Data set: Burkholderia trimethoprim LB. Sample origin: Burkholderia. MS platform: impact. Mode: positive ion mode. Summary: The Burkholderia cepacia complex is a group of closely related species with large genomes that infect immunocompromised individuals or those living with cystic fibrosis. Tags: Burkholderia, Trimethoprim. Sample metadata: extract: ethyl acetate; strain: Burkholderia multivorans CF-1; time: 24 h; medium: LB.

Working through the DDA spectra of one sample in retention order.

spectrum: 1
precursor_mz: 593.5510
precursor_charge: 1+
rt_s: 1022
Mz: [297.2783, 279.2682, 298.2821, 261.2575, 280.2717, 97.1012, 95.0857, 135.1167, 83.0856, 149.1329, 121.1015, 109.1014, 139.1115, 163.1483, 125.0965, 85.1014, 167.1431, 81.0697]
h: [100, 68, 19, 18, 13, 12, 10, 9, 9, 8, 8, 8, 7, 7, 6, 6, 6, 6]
assignment: ["C19H37O2+", "C19H35O+", null, "C19H33+", null, "C7H13+", "C7H11+", "C10H15+", "C6H11+", "C11H17+", "C9H13+", "C8H13+", "C9H15O+", "C12H19+", "C8H13O+", "C6H13+", "C11H19O+", "C6H9+"]
Interpretation: The ion is C38H73O4+.

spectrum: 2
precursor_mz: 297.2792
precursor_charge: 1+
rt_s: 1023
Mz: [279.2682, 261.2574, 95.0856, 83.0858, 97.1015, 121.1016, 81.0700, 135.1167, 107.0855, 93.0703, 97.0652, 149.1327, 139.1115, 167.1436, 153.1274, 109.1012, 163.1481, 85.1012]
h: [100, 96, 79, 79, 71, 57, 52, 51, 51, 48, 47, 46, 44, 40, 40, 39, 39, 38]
assignment: ["C19H35O+ (loss of H2O)", "C19H33+ (loss of 2 H2O)", "C7H11+", "C6H11+", "C7H13+", "C9H13+", "C6H9+", "C10H15+", "C8H11+", "C7H9+", "C6H9O+", "C11H17+", "C9H15O+", "C11H19O+", "C10H17O+", "C8H13+", "C12H19+", "C6H13+"]
Interpretation: The ion is C19H37O2+.

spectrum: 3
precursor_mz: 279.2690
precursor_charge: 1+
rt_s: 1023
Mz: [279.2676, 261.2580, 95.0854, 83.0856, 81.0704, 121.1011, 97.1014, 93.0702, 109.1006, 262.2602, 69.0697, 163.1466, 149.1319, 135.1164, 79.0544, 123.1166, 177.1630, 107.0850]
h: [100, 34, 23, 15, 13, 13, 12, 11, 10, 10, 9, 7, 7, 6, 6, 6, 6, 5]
assignment: ["precursor", "C19H33+ (loss of H2O)", "C7H11+", "C6H11+", "C6H9+", "C9H13+", "C7H13+", "C7H9+", "C8H13+", null, "C5H9+", null, "C11H17+", "C10H15+", "C6H7+", "C9H15+", "C13H21+", "C8H11+"]
Interpretation: The ion is C19H35O+.

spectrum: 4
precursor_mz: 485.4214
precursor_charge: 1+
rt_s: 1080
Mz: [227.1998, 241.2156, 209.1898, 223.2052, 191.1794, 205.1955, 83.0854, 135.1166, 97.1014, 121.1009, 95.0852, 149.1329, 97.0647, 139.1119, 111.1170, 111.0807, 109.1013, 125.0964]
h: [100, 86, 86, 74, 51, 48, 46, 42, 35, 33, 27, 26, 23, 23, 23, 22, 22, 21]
assignment: ["C14H27O2+", "C15H29O2+", "C14H25O+", "C15H27O+", "C14H23+", "C15H25+", "C6H11+", "C10H15+", "C7H13+", "C9H13+", "C7H11+", "C11H17+", "C6H9O+", "C9H15O+", "C8H15+", "C7H11O+", "C8H13+", "C8H13O+"]
Interpretation: Best ion formula, uncertain: C29H57O5+.

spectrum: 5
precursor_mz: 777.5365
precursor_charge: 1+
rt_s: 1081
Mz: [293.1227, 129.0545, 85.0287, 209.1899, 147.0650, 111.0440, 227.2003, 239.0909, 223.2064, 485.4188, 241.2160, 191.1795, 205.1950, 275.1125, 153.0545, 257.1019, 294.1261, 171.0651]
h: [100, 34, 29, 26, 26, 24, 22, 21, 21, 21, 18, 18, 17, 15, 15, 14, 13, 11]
assignment: ["C12H21O8+", "C6H9O3+", "C4H5O2+", "C14H25O+", "C6H11O4+", "C6H7O2+", "C14H27O2+", "C12H15O5+", "C15H27O+", "C29H57O5+", "C15H29O2+", "C14H23+", "C15H25+", "C12H19O7+", "C8H9O3+", "C12H17O6+", null, "C8H11O4+"]
Interpretation: C41H77O13+; most likely C41H76O13 as [M+H]+. No structure assigned.

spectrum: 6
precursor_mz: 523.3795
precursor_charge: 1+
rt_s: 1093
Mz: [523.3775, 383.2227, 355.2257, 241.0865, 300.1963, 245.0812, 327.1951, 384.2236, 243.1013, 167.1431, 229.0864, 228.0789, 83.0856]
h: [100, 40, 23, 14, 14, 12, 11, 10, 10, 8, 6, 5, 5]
assignment: ["precursor", "C24H31O4+", "C23H31O3+", "C15H13O3+", null, "C14H13O4+", "C21H27O3+", null, "C15H15O3+", "C11H19O+", "C14H13O3+", "C14H12O3+•", "C6H11+"]
Interpretation: Level 4: C34H50O4 | [M+H]+.

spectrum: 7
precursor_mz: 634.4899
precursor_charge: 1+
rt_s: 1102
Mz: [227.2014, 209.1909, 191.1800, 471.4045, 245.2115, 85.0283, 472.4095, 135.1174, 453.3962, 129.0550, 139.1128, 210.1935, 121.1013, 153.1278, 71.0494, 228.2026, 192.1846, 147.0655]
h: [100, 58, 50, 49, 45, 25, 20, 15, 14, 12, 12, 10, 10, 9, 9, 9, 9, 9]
assignment: ["C14H27O2+", "C14H25O+", "C14H23+", "C28H55O5+", "C14H29O3+", "C4H5O2+", null, "C10H15+", "C31H51NO+•", "C6H9O3+", "C9H15O+", null, "C9H13+", "C10H17O+", "C4H7O+", null, null, "C6H11O4+"]
Interpretation: C34H68NO9+; most likely C34H64O9 as [M+NH4]+. No structure assigned. Class: Fatty Acyls.
Structure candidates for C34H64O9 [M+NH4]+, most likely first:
CCCCCCCCCCCC(CC(=O)O)OC(=O)CC(CCCCCCCCCCC)OC1OC(C)C(O)C(O)C1O 0.48
other 0.52

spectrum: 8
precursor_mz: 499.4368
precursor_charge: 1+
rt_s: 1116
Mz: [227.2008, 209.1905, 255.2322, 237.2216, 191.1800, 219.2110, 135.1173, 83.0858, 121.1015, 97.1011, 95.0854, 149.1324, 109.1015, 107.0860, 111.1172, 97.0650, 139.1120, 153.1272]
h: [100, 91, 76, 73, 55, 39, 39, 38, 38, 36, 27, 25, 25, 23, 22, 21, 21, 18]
assignment: ["C14H27O2+", "C14H25O+", "C16H31O2+", "C16H29O+", "C14H23+", "C16H27+", "C10H15+", "C6H11+", "C9H13+", "C7H13+", "C7H11+", "C11H17+", "C8H13+", "C8H11+", "C8H15+", "C6H9O+", "C9H15O+", "C10H17O+"]
Interpretation: The ion is C30H59O5+. Class: Fatty Acyls.

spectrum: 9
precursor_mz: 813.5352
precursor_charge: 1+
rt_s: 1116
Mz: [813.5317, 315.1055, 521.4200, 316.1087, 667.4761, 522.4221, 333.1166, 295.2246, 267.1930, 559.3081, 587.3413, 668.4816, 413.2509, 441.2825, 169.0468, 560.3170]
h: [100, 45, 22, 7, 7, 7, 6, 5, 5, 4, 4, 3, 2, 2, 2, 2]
assignment: ["precursor", "C12H20NaO8+", "C32H57O5+", null, "C36H68NaO9+", null, "C12H22NaO9+", "C16H32NaO3+", "C14H28NaO3+", "C26H48NaO11+", null, null, "C20H38NaO7+", "C22H42NaO7+", null, null]
Interpretation: C42H78NaO13+; most likely C42H78O13 as [M+Na]+. No structure assigned.
Structure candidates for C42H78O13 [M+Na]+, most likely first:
CCCCCCCCCCCCCC(CC(=O)O)OC(=O)CC(CCCCCCCCCCC)OC1OC(C)C(O)C(O)C1OC1OC(C)C(O)C(O)C1O (in silico) 0.08
CCCCCCCCCCCCCC(CC(=O)OC(CCCCCCCCCCC)CC(=O)O)OC1OC(C)C(O)C(O)C1OC1OC(C)C(O)C(O)C1O (in silico) 0.05
other 0.87

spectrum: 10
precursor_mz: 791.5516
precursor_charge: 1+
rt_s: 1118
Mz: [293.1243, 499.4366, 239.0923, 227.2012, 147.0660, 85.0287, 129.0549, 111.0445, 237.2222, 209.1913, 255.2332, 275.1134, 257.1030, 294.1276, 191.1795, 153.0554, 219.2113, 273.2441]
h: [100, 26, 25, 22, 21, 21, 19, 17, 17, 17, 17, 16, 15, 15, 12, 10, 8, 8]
assignment: ["C12H21O8+", "C30H59O5+", "C12H15O5+", "C14H27O2+", "C6H11O4+", "C4H5O2+", "C6H9O3+", "C6H7O2+", "C16H29O+", null, null, "C12H19O7+", "C12H17O6+", null, "C14H23+", "C8H9O3+", "C16H27+", null]
Interpretation: C42H79O13+; most likely C42H78O13 as [M+H]+. No structure assigned.
Structure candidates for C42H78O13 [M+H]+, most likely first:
CCCCCCCCCCCCCC(CC(=O)O)OC(=O)CC(CCCCCCCCCCC)OC1OC(C)C(O)C(O)C1OC1OC(C)C(O)C(O)C1O (in silico) 0.09
CCCCCCCCCCCCCC(CC(=O)OC(CCCCCCCCCCC)CC(=O)O)OC1OC(C)C(O)C(O)C1OC1OC(C)C(O)C(O)C1O (in silico) 0.03
other 0.88

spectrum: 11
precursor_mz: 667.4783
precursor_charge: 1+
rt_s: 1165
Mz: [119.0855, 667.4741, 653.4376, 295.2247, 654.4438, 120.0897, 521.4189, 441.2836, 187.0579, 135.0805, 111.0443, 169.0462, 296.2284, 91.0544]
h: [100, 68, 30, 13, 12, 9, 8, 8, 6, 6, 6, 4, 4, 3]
assignment: ["C9H11+", "precursor", null, "C16H32NaO3+", null, null, "C30H58NaO5+", null, "C6H12NaO5+", "C9H11O+", "C6H7O2+", "C6H10NaO4+", null, null]
Interpretation: C36H68NaO9+; most likely C36H68O9 as [M+Na]+. No structure assigned.
Structure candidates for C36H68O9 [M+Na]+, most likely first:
CCCCCCCCCCCCCC(CC(=O)OC(CCCCCCCCCCC)CC(=O)O)OC1OC(C)C(O)C(O)C1O (in silico) 0.14
CCCCCCCCCCCCCCCC(=O)OCC(COC1OC(C)C(O)C(O)C1O)OC(=O)CCCCCCCCCC 0.05
CCCCCCCCCCCCCC(CC(=O)O)OC(=O)CC(CCCCCCCCCCC)OC1OC(C)C(O)C(O)C1O (in silico) 0.04
other 0.77
